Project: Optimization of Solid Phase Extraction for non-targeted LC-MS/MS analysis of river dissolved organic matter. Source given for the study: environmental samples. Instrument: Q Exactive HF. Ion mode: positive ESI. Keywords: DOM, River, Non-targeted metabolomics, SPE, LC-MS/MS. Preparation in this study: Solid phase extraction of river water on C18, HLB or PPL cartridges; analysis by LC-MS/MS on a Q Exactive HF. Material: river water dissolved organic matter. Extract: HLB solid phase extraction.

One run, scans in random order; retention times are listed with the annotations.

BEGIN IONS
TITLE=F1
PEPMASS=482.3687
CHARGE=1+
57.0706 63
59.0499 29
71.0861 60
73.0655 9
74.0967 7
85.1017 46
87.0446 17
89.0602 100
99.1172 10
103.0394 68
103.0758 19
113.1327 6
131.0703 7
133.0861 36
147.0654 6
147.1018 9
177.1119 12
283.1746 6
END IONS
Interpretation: Likely formula C24H48O8 ([M+NH4]+, ion C24H52NO8+). (p = 0.98). Retention 10.5 min.
Chance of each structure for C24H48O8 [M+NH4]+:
- 3,6,9,12,15,18-Hexaoxatriacontanoic acid, CCCCCCCCCCCCOCCOCCOCCOCCOCCOCC(=O)O (24%)
- CCCCCCCCOCCOCCOCCOCCOCCOCC(=O)OC(C)(C)C (7%)
- other (69%)
Annotated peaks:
- 57.0706 C4H9+
- 59.0499 C3H7O+
- 71.0861 C5H11+
- 73.0655 C4H9O+
- 85.1017 C6H13+
- 87.0446 C4H7O2+
- 89.0602 C4H9O2+
- 99.1172 C7H15+
- 103.0394 C4H7O3+
- 103.0758 C5H11O2+
- 113.1327 C8H17+
- 131.0703 C6H11O3+
- 133.0861 C6H13O3+
- 147.0654 C6H11O4+
- 147.1018 C7H15O3+
- 177.1119 C8H17O4+

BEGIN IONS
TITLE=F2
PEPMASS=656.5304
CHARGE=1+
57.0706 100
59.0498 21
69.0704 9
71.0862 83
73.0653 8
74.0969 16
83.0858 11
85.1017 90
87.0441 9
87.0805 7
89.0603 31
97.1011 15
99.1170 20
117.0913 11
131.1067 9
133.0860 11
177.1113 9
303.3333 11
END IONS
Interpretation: Likely formula C34H70O10 ([M+NH4]+, ion C34H74NO10+). Class: Organooxygen compounds. (p = 0.97). Retention 10.8 min.
Chance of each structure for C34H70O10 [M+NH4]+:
- CCCCCCCCCCCCOCC(C)OCC(C)OCC(C)OCC(C)OCCOCCOCCOCCOCCO (26%)
- CCCCCCCCCCCCCOCC(C)OCC(C)OCC(C)OCCOCCOCCOCCOCCOCCO (6%)
- other (68%)
Annotated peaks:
- 57.0706 C4H9+
- 59.0498 C3H7O+
- 69.0704 C5H9+
- 71.0862 C5H11+
- 73.0653 C4H9O+
- 83.0858 C6H11+
- 85.1017 C6H13+
- 87.0441 C4H7O2+
- 87.0805 C5H11O+
- 97.1011 C7H13+
- 99.1170 C7H15+
- 117.0913 C6H13O2+
- 131.1067 C7H15O2+

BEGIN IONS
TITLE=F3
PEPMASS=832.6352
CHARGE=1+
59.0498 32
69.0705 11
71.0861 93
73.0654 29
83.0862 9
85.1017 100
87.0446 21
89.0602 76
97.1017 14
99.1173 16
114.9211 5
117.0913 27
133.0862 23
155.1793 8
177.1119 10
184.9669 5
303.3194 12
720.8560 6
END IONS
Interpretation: Likely formula C42H86O14 ([M+NH4]+, ion C42H90NO14+). (p = 0.96). Retention 10.7 min.
Chance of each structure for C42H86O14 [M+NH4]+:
- CCCCCCCCCCCCOCC(C)OCC(C)OCC(C)OCC(C)OCCOCCOCCOCCOCCOCCOCCOCCOCCO (in silico) (16%)
- CCCCCCCCCCCCCCCCOCCOCCOCCOCCOCCOCCOCCOCCOCCOCCOCCOCCOCCO (6%)
- other (78%)
Annotated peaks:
- 59.0498 C3H7O+
- 69.0705 C5H9+
- 71.0861 C5H11+
- 73.0654 C4H9O+
- 83.0862 C6H11+
- 85.1017 C6H13+
- 87.0446 C4H7O2+
- 89.0602 C4H9O2+
- 97.1017 C7H13+
- 99.1173 C7H15+
- 117.0913 C6H13O2+
- 133.0862 C6H13O3+
- 155.1793 C11H23+
- 177.1119 C8H17O4+

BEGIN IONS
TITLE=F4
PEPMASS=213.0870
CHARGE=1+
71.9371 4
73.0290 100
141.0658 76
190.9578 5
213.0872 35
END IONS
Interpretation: Likely formula C9H12N2O4 ([M+H]+, ion C9H13N2O4+). (p = 0.90). Retention 13.9 min.
Annotated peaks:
- 73.0290 C3H5O2+ (C6H8N2O2 lost)
- 141.0658 C6H9N2O2+ (C3H4O2 lost)
- 213.0872 precursor

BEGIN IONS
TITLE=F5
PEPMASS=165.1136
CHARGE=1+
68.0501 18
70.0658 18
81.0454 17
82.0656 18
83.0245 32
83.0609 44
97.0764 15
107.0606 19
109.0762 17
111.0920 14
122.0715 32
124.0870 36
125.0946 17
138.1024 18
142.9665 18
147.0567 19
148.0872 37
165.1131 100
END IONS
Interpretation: The ion is C8H13N4+. (p = 1.00). Retention 14.7 min.
Annotated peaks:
- 68.0501 C4H6N+ (C4H7N3 lost)
- 70.0658 C4H8N+ (C4H5N3 lost)
- 81.0454 C4H5N2+ (C4H8N2 lost)
- 82.0656 C5H8N+ (C3H5N3 lost)
- 83.0609 C4H7N2+ (C4H6N2 lost)
- 97.0764 C5H9N2+ (C3H4N2 lost)
- 107.0606 C6H7N2+ (C2H6N2 lost)
- 109.0762 C6H9N2+ (C2H4N2 lost)
- 111.0920 C6H11N2+ (C2H2N2 lost)
- 122.0715 C6H8N3+ (C2H5N lost)
- 124.0870 C6H10N3+ (C2H3N lost)
- 138.1024 C7H12N3+ (HCN lost)
- 148.0872 C8H10N3+ (NH3 lost)
- 165.1131 precursor

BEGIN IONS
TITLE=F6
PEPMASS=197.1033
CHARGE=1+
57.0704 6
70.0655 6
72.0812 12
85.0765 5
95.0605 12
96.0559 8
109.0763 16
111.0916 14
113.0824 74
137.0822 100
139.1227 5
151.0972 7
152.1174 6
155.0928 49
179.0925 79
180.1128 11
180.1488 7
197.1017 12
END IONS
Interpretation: Likely formula C8H12N4O2 ([M+H]+, ion C8H13N4O2+). (p = 0.93). Retention 14.1 min.
Annotated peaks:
- 57.0704 C4H9+ (C4H4N4O2 lost)
- 70.0655 C4H8N+ (C4H5N3O2 lost)
- 72.0812 C4H10N+ (C4H3N3O2 lost)
- 85.0765 C4H9N2+ (C4H4N2O2 lost)
- 95.0605 C5H7N2+ (C3H6N2O2 lost)
- 96.0559 C4H6N3+ (C4H7NO2 lost)
- 109.0763 C6H9N2+ (C2H4N2O2 lost)
- 111.0916 C6H11N2+ (C2H2N2O2 lost)
- 113.0824 C4H9N4+ (C4H4O2 lost)
- 137.0822 C6H9N4+ (C2H4O2 lost)
- 151.0972 C7H11N4+ (CH2O2 lost)
- 155.0928 C6H11N4O+ (C2H2O lost)
- 179.0925 C8H11N4O+ (H2O lost)
- 197.1017 precursor

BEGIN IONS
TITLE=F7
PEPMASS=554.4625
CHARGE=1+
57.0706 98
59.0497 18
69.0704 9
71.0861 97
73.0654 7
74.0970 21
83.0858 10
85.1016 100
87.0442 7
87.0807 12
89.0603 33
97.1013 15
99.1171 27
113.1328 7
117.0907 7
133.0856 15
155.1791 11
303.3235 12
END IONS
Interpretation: The ion is C29H64NO8+. Class: Organooxygen compounds. (p = 0.99). Retention 10.8 min.
Annotated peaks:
- 57.0706 C4H9+
- 59.0497 C3H7O+
- 69.0704 C5H9+
- 71.0861 C5H11+
- 73.0654 C4H9O+
- 83.0858 C6H11+
- 85.1016 C6H13+
- 87.0442 C4H7O2+
- 87.0807 C5H11O+
- 97.1013 C7H13+
- 99.1171 C7H15+
- 113.1328 C8H17+
- 117.0907 C6H13O2+
- 155.1791 C11H23+

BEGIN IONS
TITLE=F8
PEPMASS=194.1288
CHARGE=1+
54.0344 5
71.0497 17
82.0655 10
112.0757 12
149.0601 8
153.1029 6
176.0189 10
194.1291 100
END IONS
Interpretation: The ion is C10H16N3O+. (p = 0.98). Retention 14.9 min.
Annotated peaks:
- 54.0344 C3H4N+ (C7H12N2O lost)
- 71.0497 C4H7O+ (C6H9N3 lost)
- 82.0655 C5H8N+ (C5H8N2O lost)
- 112.0757 C6H10NO+ (C4H6N2 lost)
- 153.1029 C8H13N2O+ (C2H3N lost)
- 194.1291 precursor

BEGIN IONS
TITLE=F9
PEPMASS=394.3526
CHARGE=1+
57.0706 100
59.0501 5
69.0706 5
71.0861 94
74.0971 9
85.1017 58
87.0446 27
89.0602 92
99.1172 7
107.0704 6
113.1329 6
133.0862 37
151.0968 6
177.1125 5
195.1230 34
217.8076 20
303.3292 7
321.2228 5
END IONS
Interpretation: Likely formula C21H44O5 ([M+NH4]+, ion C21H48NO5+). Class: Organooxygen compounds. (p = 0.96). Retention 10.5 min.
Chance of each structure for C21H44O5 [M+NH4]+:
- 2-[2-[2-(2-tridecoxyethoxy)ethoxy]ethoxy]ethanol, CCCCCCCCCCCCCOCCOCCOCCOCCO (30%)
- 2-[2-[2-[2-(11-methyldodecoxy)ethoxy]ethoxy]ethoxy]ethanol, CC(C)CCCCCCCCCCOCCOCCOCCOCCO (5%)
- other (65%)
Annotated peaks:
- 57.0706 C4H9+
- 59.0501 C3H7O+
- 69.0706 C5H9+
- 71.0861 C5H11+
- 85.1017 C6H13+
- 87.0446 C4H7O2+
- 99.1172 C7H15+
- 107.0704 C4H11O3+
- 113.1329 C8H17+
- 151.0968 C6H15O4+
- 195.1230 C8H19O5+ (C13H29N lost)

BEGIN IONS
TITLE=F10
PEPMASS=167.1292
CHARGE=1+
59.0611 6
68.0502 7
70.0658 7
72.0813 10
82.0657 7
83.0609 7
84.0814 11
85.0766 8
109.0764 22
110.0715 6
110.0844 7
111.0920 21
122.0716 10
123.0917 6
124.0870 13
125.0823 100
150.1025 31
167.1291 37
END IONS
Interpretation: Likely formula C8H14N4 ([M+H]+, ion C8H15N4+). (p = 0.86). Retention 14.4 min.
Annotated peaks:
- 59.0611 C2H7N2+ (C6H8N2 lost)
- 68.0502 C4H6N+ (C4H9N3 lost)
- 70.0658 C4H8N+ (C4H7N3 lost)
- 72.0813 C4H10N+ (C4H5N3 lost)
- 82.0657 C5H8N+ (C3H7N3 lost)
- 83.0609 C4H7N2+ (C4H8N2 lost)
- 84.0814 C5H10N+ (C3H5N3 lost)
- 85.0766 C4H9N2+ (C4H6N2 lost)
- 109.0764 C6H9N2+ (C2H6N2 lost)
- 110.0715 C5H8N3+ (C3H7N lost)
- 111.0920 C6H11N2+ (C2H4N2 lost)
- 122.0716 C6H8N3+ (C2H7N lost)
- 123.0917 C7H11N2+ (CH4N2 lost)
- 124.0870 C6H10N3+ (C2H5N lost)
- 125.0823 C5H9N4+ (C3H6 lost)
- 150.1025 C8H12N3+ (NH3 lost)
- 167.1291 precursor

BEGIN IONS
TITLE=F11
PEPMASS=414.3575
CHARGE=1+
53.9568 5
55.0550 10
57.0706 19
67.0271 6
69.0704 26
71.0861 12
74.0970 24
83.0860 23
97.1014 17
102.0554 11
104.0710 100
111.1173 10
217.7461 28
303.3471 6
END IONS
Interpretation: The ion is C24H48NO4+. (p = 0.99). Retention 10.9 min.
Annotated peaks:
- 55.0550 C4H7+
- 57.0706 C4H9+
- 69.0704 C5H9+
- 71.0861 C5H11+
- 74.0970 C4H12N+
- 83.0860 C6H11+
- 97.1014 C7H13+
- 102.0554 C4H8NO2+
- 104.0710 C4H10NO2+
- 111.1173 C8H15+

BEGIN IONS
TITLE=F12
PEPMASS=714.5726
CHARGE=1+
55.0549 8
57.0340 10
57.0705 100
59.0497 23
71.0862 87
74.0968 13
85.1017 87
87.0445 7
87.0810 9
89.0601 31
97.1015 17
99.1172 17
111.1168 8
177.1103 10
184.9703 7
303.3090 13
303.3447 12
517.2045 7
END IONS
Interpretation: Likely formula C37H76O11 ([M+NH4]+, ion C37H80NO11+). (p = 0.96). Retention 11.0 min.
Chance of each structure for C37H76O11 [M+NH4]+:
- CCCCCCCCCCCCCOCC(C)OCC(C)OCC(C)OCC(C)OCCOCCOCCOCCOCCOCCO (30%)
- CCCCCCCCCCCCCCCCCOCCOCCOCCOCCOCCOCCOCCOCCOCCOCCO (10%)
- CCCCCCCCCCCCCCOCC(C)OCC(C)OCC(C)OCCOCCOCCOCCOCCOCCOCCO (5%)
- CCCCCCCCCCCCOCC(C)OCC(C)OCC(C)OCC(C)OCC(C)OCCOCCOCCOCCOCCO (3%)
- other (52%)
Annotated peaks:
- 55.0549 C4H7+
- 57.0340 C3H5O+
- 57.0705 C4H9+
- 59.0497 C3H7O+
- 71.0862 C5H11+
- 85.1017 C6H13+
- 87.0445 C4H7O2+
- 87.0810 C5H11O+
- 97.1015 C7H13+
- 99.1172 C7H15+
- 111.1168 C8H15+

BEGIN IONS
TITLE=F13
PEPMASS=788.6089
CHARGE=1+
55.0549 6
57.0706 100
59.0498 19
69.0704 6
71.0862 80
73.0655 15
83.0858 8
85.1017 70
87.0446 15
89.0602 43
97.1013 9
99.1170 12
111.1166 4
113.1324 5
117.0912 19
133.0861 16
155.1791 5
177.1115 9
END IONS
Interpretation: Likely formula C40H82O13 ([M+NH4]+, ion C40H86NO13+). Class: Organooxygen compounds. (p = 0.94). Retention 10.7 min.
Chance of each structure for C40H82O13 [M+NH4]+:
- CCCCCCCCCCCCOCC(C)OCC(C)OCC(C)OCC(C)OCCOCCOCCOCCOCCOCCOCCOCCO (in silico) (17%)
- CCCCCCCCCCCCCCCCOCCOCCOCCOCCOCCOCCOCCOCCOCCOCCOCCOCCO (3%)
- other (80%)
Annotated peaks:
- 55.0549 C4H7+
- 57.0706 C4H9+
- 59.0498 C3H7O+
- 69.0704 C5H9+
- 71.0862 C5H11+
- 73.0655 C4H9O+
- 83.0858 C6H11+
- 85.1017 C6H13+
- 87.0446 C4H7O2+
- 89.0602 C4H9O2+
- 97.1013 C7H13+
- 99.1170 C7H15+
- 113.1324 C8H17+
- 117.0912 C6H13O2+
- 133.0861 C6H13O3+
- 155.1791 C11H23+
- 177.1115 C8H17O4+

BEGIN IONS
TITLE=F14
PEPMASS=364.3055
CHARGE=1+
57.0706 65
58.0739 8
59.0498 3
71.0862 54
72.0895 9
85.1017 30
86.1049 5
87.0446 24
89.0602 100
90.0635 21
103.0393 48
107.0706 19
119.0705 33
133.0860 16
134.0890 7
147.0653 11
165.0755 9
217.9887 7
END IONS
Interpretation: Likely formula C19H38O5 ([M+NH4]+, ion C19H42NO5+). (p = 0.93). Retention 10.5 min.
Chance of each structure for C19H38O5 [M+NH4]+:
- 2-[2-(2-tridecoxyethoxy)ethoxy]acetic acid, CCCCCCCCCCCCCOCCOCCOCC(=O)O (36%)
- other (64%)
Annotated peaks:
- 57.0706 C4H9+
- 71.0862 C5H11+
- 85.1017 C6H13+
- 87.0446 C4H7O2+
- 103.0393 C4H7O3+
- 107.0706 C4H11O3+
- 119.0705 C5H11O3+
- 147.0653 C6H11O4+
- 165.0755 C6H13O5+ (C13H29N lost)

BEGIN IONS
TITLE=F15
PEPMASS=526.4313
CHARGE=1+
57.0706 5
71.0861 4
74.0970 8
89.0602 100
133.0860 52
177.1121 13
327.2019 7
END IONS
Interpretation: Likely formula C27H56O8 ([M+NH4]+, ion C27H60NO8+). (p = 0.98). Retention 10.6 min.
Chance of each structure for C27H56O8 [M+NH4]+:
- CCCCCCCCCCCCCOCCOCCOCCOCCOCCOCCOCCO (19%)
- CCCCCCCCCCCC(C)OCCOCCOCCOCCOCCOCCOCCO (in silico) (10%)
- other (71%)
Annotated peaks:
- 57.0706 C4H9+
- 327.2019 C14H31O8+ (C13H29N lost)

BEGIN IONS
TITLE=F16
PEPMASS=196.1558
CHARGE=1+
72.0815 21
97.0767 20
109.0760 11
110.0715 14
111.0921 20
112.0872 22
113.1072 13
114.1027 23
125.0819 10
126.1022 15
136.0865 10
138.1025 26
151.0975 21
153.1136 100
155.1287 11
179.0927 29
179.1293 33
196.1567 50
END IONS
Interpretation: The ion is C9H18N5+. (p = 0.98). Retention 14.5 min.
Annotated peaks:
- 72.0815 C4H10N+ (C5H8N4 lost)
- 97.0767 C5H9N2+ (C4H9N3 lost)
- 109.0760 C6H9N2+ (C3H9N3 lost)
- 110.0715 C5H8N3+ (C4H10N2 lost)
- 111.0921 C6H11N2+ (C3H7N3 lost)
- 112.0872 C5H10N3+ (C4H8N2 lost)
- 113.1072 C6H13N2+ (C3H5N3 lost)
- 114.1027 C5H12N3+ (C4H6N2 lost)
- 125.0819 C5H9N4+ (C4H9N lost)
- 126.1022 C6H12N3+ (C3H6N2 lost)
- 136.0865 C7H10N3+ (C2H8N2 lost)
- 138.1025 C7H12N3+ (C2H6N2 lost)
- 151.0975 C7H11N4+ (C2H7N lost)
- 153.1136 C7H13N4+ (C2H5N lost)
- 155.1287 C7H15N4+ (C2H3N lost)
- 179.1293 C9H15N4+ (NH3 lost)
- 196.1567 precursor

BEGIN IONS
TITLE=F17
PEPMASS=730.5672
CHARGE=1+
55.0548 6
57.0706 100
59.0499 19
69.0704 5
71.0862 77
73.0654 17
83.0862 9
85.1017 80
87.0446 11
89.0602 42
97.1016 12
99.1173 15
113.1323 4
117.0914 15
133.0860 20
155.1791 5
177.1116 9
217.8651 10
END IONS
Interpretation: Likely formula C37H76O12 ([M+NH4]+, ion C37H80NO12+). (p = 0.97). Retention 10.6 min.
Chance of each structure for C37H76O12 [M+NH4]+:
- CCCCCCCCCCCCOCC(C)OCC(C)OCC(C)OCCOCCOCCOCCOCCOCCOCCOCCO (in silico) (12%)
- CCCCCCCCCCCCCCCOCCOCCOCCOCCOCCOCCOCCOCCOCCOCCOCCO (6%)
- other (82%)
Annotated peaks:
- 55.0548 C4H7+
- 57.0706 C4H9+
- 59.0499 C3H7O+
- 69.0704 C5H9+
- 71.0862 C5H11+
- 73.0654 C4H9O+
- 83.0862 C6H11+
- 85.1017 C6H13+
- 87.0446 C4H7O2+
- 89.0602 C4H9O2+
- 97.1016 C7H13+
- 99.1173 C7H15+
- 113.1323 C8H17+
- 117.0914 C6H13O2+
- 133.0860 C6H13O3+
- 155.1791 C11H23+
- 177.1116 C8H17O4+

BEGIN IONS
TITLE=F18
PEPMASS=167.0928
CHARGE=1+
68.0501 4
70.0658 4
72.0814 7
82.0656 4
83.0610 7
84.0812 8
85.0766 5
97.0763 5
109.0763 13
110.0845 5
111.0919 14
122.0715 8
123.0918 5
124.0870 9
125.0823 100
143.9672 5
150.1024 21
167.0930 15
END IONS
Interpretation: The ion is C7H11N4O+. Class: Organonitrogen compounds. (p = 0.92). Retention 14.3 min.
Annotated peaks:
- 68.0501 C4H6N+ (C3H5N3O lost)
- 70.0658 C4H8N+ (C3H3N3O lost)
- 72.0814 C4H10N+ (C3HN3O lost)
- 82.0656 C5H8N+ (C2H3N3O lost)
- 83.0610 C4H7N2+ (C3H4N2O lost)
- 84.0812 C5H10N+ (C2HN3O lost)
- 85.0766 C4H9N2+ (C3H2N2O lost)
- 97.0763 C5H9N2+ (C2H2N2O lost)
- 109.0763 C6H9N2+ (CH2N2O lost)
- 111.0919 C6H11N2+ (CN2O lost)
- 122.0715 C6H8N3+ (CH3NO lost)
- 124.0870 C6H10N3+ (HNCO lost)
- 125.0823 C5H9N4+ (C2H2O lost)
- 167.0930 precursor

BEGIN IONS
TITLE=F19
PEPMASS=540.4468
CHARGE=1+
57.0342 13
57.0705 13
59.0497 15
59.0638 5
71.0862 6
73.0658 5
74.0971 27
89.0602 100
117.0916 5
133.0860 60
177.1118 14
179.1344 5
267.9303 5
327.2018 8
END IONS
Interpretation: The ion is C28H62NO8+. (p = 0.98). Retention 10.9 min.
Annotated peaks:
- 57.0342 C3H5O+
- 57.0705 C4H9+
- 59.0497 C3H7O+
- 71.0862 C5H11+
- 73.0658 C4H9O+
- 117.0916 C6H13O2+
- 327.2018 C14H31O8+
